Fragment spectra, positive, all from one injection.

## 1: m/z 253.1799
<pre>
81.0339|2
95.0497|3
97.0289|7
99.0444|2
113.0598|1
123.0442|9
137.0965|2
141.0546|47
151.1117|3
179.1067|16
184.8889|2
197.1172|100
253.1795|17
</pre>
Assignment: Main product ions: 197.1172 C11H17O3+, 179.1067 C11H15O2+, 141.0546 C7H9O3+, 123.0442 C7H7O2+. C15H25O3+; most likely C15H24O3 as [M+H]+. No structure assigned. tR 344 s.
Possible structures for C15H24O3 [M+H]+ (probability): 5,7-ditert-butyl-8-oxabicyclo[3.2.1]octane-3,6-dione, CC(C)(C)C1C(=O)C2(C(C)(C)C)CC(=O)CC1O2 (9%) | CC(C)(C)CC(=O)C=CC=CC(=O)OC(C)(C)C (in silico) (4%) | none of these (87%)

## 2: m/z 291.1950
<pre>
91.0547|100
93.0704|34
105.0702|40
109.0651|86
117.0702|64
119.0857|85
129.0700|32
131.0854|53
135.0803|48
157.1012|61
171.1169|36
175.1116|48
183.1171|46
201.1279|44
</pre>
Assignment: Ion formula C18H27O3+; adduct and structure open. tR 337 s.

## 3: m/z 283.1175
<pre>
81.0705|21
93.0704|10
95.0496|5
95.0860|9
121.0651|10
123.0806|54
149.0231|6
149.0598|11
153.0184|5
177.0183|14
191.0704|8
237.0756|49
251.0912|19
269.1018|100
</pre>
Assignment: C14H19O6+; most likely C14H18O6 as [M+H]+. No structure assigned. tR 376 s.

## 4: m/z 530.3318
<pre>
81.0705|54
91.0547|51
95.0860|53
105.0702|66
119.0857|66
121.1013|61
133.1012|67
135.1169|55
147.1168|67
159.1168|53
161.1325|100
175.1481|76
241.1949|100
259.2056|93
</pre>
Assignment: C27H48NO9+; most likely C27H44O9 as [M+NH4]+. No structure assigned. tR 318 s.

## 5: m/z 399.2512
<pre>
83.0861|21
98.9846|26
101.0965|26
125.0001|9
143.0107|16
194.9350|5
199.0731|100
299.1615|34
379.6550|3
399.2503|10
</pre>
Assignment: C18H39O7P, seen as [M+H]+. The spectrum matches Tri(butoxyethyl)phosphate, CCCCOCCOP(=O)(OCCOCCCC)OCCOCCCC (MSI level 2). tR 385 s.

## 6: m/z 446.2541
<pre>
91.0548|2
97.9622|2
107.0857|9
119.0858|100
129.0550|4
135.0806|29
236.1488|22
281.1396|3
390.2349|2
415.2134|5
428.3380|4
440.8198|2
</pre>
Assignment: Ion formula C25H36NO6+; adduct and structure open. tR 319 s.

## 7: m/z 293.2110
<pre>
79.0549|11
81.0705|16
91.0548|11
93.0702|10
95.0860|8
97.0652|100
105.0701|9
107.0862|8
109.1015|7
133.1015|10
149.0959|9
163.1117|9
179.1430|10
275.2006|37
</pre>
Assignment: Ion formula C18H29O3+; adduct and structure open. tR 364 s.

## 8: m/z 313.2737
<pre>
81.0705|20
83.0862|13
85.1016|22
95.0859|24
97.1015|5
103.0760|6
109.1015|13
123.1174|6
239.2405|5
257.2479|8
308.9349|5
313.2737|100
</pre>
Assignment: Peaks explained: 95.0859 C7H11+, 85.1016 C6H13+, 81.0705 C6H9+. Ion formula C19H37O3+; adduct and structure open. Class: Glycerolipids. tR 389 s.

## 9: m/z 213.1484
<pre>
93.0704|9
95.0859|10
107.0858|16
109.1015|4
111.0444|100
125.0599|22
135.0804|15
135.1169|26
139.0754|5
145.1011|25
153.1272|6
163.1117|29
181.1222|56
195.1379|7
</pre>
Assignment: Ion formula C12H21O3+; adduct and structure open. tR 335 s.

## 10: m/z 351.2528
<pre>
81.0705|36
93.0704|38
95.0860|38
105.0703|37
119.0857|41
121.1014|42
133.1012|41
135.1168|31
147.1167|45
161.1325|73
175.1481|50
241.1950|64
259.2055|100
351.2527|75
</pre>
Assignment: Ion formula C21H35O4+; adduct and structure open. tR 318 s.

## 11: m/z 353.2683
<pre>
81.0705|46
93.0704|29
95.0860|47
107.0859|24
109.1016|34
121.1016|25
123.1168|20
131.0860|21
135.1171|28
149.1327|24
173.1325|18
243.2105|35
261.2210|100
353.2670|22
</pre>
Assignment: Ion formula C21H37O4+; adduct and structure open. Class: Fatty Acyls. tR 341 s.

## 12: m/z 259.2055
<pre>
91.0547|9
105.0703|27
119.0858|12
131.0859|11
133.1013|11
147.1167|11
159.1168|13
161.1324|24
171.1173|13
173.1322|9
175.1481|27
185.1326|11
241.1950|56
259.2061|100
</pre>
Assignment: Ion formula C18H27O+; adduct and structure open. tR 323 s.

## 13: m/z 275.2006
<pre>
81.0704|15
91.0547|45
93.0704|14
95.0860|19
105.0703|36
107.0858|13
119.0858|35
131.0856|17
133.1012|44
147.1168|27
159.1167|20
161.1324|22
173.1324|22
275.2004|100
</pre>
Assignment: Ion formula C18H27O2+; adduct and structure open. Class: Fatty Acyls. tR 333 s.

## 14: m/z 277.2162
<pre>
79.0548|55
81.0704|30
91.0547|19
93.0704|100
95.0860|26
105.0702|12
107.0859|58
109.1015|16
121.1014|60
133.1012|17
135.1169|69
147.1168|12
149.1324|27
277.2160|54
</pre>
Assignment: Ion formula C18H29O2+; adduct and structure open. tR 347 s.

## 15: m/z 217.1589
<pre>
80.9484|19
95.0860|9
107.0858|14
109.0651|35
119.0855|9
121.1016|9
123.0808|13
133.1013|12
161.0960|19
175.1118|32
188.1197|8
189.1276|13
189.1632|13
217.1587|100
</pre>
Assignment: Fragments: 175.1118 C12H15O+, 161.0960 C11H13O+, 109.0651 C7H9O+, 107.0858 C8H11+. Ion formula C15H21O+; adduct and structure open. tR 382 s.

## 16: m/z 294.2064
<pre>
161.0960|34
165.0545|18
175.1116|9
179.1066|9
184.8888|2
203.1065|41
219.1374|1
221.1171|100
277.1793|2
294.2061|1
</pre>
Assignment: Ion formula C17H28NO3+; adduct and structure open. Class: Benzene and substituted derivatives. tR 382 s.

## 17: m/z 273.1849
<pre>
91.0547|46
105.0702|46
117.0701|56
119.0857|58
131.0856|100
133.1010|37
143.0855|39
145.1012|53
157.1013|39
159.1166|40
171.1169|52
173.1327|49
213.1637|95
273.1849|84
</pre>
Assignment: Ion formula C18H25O2+; adduct and structure open. tR 323 s.

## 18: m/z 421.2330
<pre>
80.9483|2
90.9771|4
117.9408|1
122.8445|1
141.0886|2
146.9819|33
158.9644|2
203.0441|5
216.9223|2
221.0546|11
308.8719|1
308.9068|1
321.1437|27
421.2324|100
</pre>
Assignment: Fragments: 321.1437 C12H27NaO6P+, 221.0546 C6H15NaO5P+, 203.0441 C6H13NaO4P+, 146.9819 C2H5NaO4P+. C18H39NaO7P+; most likely C18H39O7P as [M+Na]+. No structure assigned. tR 385 s.
Possible structures for C18H39O7P [M+Na]+ (probability): Tri(butoxyethyl)phosphate, CCCCOCCOP(=O)(OCCOCCCC)OCCOCCCC (17%) | none of these (83%)

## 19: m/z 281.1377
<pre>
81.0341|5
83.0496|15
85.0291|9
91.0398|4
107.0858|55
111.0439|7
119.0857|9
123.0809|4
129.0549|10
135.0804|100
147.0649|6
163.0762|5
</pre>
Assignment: Ion formula C15H21O5+; adduct and structure open. tR 319 s.
Possible structures for C15H22O6 [M+H-H2O]+ (probability): Cc1ccc(C2OC(CO)C(O)C(C(O)CO)O2)cc1C (9%) | Cc1ccc(C2OCC(O)C(C(O)C(O)CO)O2)c(C)c1 (5%) | none of these (86%)

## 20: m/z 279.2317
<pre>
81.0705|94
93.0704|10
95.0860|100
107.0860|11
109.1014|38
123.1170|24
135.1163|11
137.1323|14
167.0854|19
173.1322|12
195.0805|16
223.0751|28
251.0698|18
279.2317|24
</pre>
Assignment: Ion formula C18H31O2+; adduct and structure open. tR 369 s.

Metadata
Organism or sample type: Stachytarpheta cayennensis
MS platform: Q Exactive
This injection: extract: methanol-water (4:1); method: C18 reverse phase, positive mode, Q Exactive; material: plant; latitude and longitude as deposited: 21.64 N, 158.07 W
Study: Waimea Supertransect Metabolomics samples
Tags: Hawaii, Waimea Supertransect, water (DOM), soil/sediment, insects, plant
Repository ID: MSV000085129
